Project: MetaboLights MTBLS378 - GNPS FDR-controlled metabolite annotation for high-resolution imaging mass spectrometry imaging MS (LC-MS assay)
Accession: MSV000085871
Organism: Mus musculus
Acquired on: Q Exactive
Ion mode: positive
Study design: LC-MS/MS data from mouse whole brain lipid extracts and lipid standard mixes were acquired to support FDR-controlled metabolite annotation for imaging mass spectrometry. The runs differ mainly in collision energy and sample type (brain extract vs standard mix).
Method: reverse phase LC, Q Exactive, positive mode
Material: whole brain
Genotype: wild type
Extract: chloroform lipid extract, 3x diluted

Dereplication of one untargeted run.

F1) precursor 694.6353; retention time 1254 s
55.055|15 "C4H7+"
57.034|7 "C3H5O+"
57.071|20 "C4H9+"
67.055|19 "C5H7+"
69.071|36 "C5H9+"
71.086|12 "C5H11+"
79.055|4
81.071|38 "C6H9+"
83.086|37 "C6H11+"
85.102|9 "C6H13+"
93.070|7 "C7H9+"
95.086|34 "C7H11+"
97.102|30 "C7H13+"
101.041|3
107.086|6 "C8H11+"
109.101|24 "C8H13+"
111.117|13 "C8H15+"
121.101|14 "C9H13+"
123.117|10 "C9H15+"
125.133|3
135.117|12 "C10H15+"
149.133|9 "C11H17+"
252.269|6 "C17H34N+"
264.269|21 "C18H34N+"
292.300|15 "C20H38N+"
339.289|78
367.321|100 "C23H43O3+"
395.352|69
411.329|7
659.598|78 "C43H79O4+"
676.660|43
677.605|14
694.633|19 "C43H84NO5+ precursor"
Result: Composition C43H84NO5+; not identified further. Class: Glycerolipids. Estimated probability 1.00.

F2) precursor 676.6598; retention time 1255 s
56.050|3 "C3H6N+"
57.071|3
60.045|3
67.055|3 "C5H7+"
81.071|5 "C6H9+"
95.086|5 "C7H11+"
97.102|3
109.102|3
121.102|4 "C9H13+"
252.269|17 "C17H34N+"
264.269|79 "C18H34N+"
280.300|6 "C19H38N+"
282.279|8 "C18H36NO+"
292.300|32 "C20H38N+"
310.311|3
393.338|4 "C25H45O3+"
658.647|8
676.661|100 "C44H86NO3+ precursor"
Result: [M+H]+ of Cer 44:2;O2, C44H85NO3 (rule-based lipid annotation).

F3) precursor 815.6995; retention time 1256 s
86.097|12 "C5H12N+"
125.000|6 "C2H6O4P+"
184.073|100
653.664|4
815.700|32 "C47H96N2O6P+ precursor"
Result: Level 3: SM 42:1;O2 | C47H95N2O6P | [M+H]+.

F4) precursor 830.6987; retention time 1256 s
86.097|12 "C5H12N+"
125.000|5 "C2H6O4P+"
184.073|100
689.644|5 "C45H85O4+"
830.699|34 "C48H97NO7P+ precursor"
Result: [M+H]+ of PC O-40:1, C48H96NO7P (rule-based lipid annotation).

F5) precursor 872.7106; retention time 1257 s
86.097|14 "C5H12N+"
125.000|7 "C2H6O4P+"
184.073|100
872.710|39 "C50H99NO8P+ precursor"
Result: C50H99NO8P+; most likely C50H98NO8P as [M+H]+. No structure assigned. Class: Glycerophospholipids. Estimated probability 1.00.

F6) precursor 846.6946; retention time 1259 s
86.097|13 "C5H12N+"
125.000|6 "C2H6O4P+"
184.073|100
846.694|36 "C48H97NO8P+ precursor"
Result: Lipid: PC 40:0 (C48H96NO8P, [M+H]+). Only the total of carbons and double bonds is known.

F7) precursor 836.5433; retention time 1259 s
67.056|12
69.071|5
71.087|13
79.056|12
81.071|14
83.087|5
85.103|9
88.040|3
91.056|14
93.071|12
95.087|15
97.103|5
105.070|10 "C8H9+"
107.086|5 "C8H11+"
109.102|8 "C8H13+"
117.070|7 "C9H9+"
119.086|7 "C9H11+"
123.117|3
129.070|3
131.086|9 "C10H11+"
133.101|4
145.101|5 "C11H13+"
184.073|5
341.305|6
651.535|100
836.540|39 "C46H79NO10P+ precursor"
Result: Fragments are those of a phosphatidylserine. Mass fits PS 40:6, C46H78NO10P, as [M+H]+.

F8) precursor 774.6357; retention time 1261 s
55.055|4
57.034|3
57.071|16 "C4H9+"
67.055|11 "C5H7+"
69.071|7 "C5H9+"
71.086|16 "C5H11+"
72.014|4
79.055|7 "C6H7+"
81.071|13 "C6H9+"
83.086|7 "C6H11+"
85.102|10 "C6H13+"
86.097|11 "C5H12N+"
91.055|4
93.071|5 "C7H9+"
95.086|12 "C7H11+"
96.089|3
97.065|3
97.102|5 "C7H13+"
109.101|6 "C8H13+"
121.102|4
125.000|4
184.073|100
185.077|4
294.316|6 "C20H40N+"
383.352|6 "C24H47O3+"
384.355|11
385.275|7 "C25H37O3+"
385.358|6
392.293|15 "C20H43NO4P+"
393.296|8
394.300|5
635.631|8
661.614|6 "C43H81O4+"
Result: Lipid: PC O-36:1 (C44H88NO7P, [M+H]+). Sum composition; the individual chains are not resolved.

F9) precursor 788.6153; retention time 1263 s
86.097|13 "C5H12N+"
125.000|6 "C2H6O4P+"
184.073|100
603.534|3
788.619|32 "C44H87NO8P+ precursor"
Result: Level 3: PC 36:1 | C44H86NO8P | [M+H]+. Sum composition; the individual chains are not resolved.

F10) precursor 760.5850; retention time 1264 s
86.097|12 "C5H12N+"
125.000|5 "C2H6O4P+"
184.073|100
760.585|34 "C42H83NO8P+ precursor"
Result: Level 3: PC 34:1 | C42H82NO8P | [M+H]+. Sum composition; the individual chains are not resolved.

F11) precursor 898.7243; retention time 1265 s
86.097|14 "C5H12N+"
125.000|7 "C2H6O4P+"
184.073|100
898.726|42 "C52H101NO8P+ precursor"
Result: C52H101NO8P+; most likely C52H100NO8P as [M+H]+. No structure assigned. Class: Glycerophospholipids. Estimated probability 0.99.

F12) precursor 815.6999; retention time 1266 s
86.097|12 "C5H12N+"
125.000|5 "C2H6O4P+"
184.073|100
815.700|31 "C47H96N2O6P+ precursor"
Result: SM 42:1;O2, C47H95N2O6P, [M+H]+; sphingomyelin by its class-specific fragments. Sum composition; the individual chains are not resolved.

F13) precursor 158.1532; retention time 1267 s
57.071|2 "C4H9+"
70.941|2
70.943|14
70.947|2
102.092|19 "C5H12NO+"
140.107|1
158.154|100 "C9H20NO+ precursor"
Result: C9H20NO+; most likely C9H19NO as [M+H]+. No structure assigned. Estimated probability 0.92.

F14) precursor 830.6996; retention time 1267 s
86.097|13 "C5H12N+"
125.000|6 "C2H6O4P+"
184.073|100
689.644|5
830.698|36 "C48H97NO7P+ precursor"
Result: [M+H]+ of PC O-40:1, C48H96NO7P (rule-based lipid annotation).

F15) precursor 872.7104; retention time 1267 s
86.097|13 "C5H12N+"
125.000|6 "C2H6O4P+"
184.073|100
872.710|41 "C50H99NO8P+ precursor"
Result: C50H99NO8P+; most likely C50H98NO8P as [M+H]+. No structure assigned. Class: Glycerophospholipids. Estimated probability 1.00.

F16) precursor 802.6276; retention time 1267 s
57.071|8 "C4H9+"
69.071|4 "C5H9+"
71.086|6 "C5H11+"
83.086|4 "C6H11+"
85.102|4 "C6H13+"
86.097|12 "C5H12N+"
95.086|4 "C7H11+"
97.102|4 "C7H13+"
125.000|6 "C2H6O4P+"
184.073|100
264.269|4 "C18H34N+"
265.272|4
266.284|4
284.294|4
622.613|5
640.623|12
661.648|9
784.659|6
Result: Level 3: PC 37:1 | C45H88NO8P | [M+H]+.

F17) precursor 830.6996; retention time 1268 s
86.097|13 "C5H12N+"
91.058|3
125.000|6 "C2H6O4P+"
184.073|100
185.077|12
186.078|4
Result: Level 3: PC O-40:1 | C48H96NO7P | [M+H]+. Sum composition; the individual chains are not resolved.

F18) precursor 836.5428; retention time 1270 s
67.056|13
69.071|5
71.087|15
79.055|11 "C6H7+"
81.071|14
83.087|5
85.102|9 "C6H13+"
88.040|4
91.056|14
93.070|11 "C7H9+"
95.086|16 "C7H11+"
97.102|5 "C7H13+"
105.070|9 "C8H9+"
107.086|5 "C8H11+"
109.102|8 "C8H13+"
117.070|7 "C9H9+"
119.086|9 "C9H11+"
123.117|3
129.070|3
131.086|9 "C10H11+"
133.101|4
145.101|5 "C11H13+"
184.073|6
341.305|6 "C21H41O3+"
651.535|100
836.541|42 "C46H79NO10P+ precursor"
Result: Level 3: PS 40:6 | C46H78NO10P | [M+H]+. Only the total of carbons and double bonds is known.
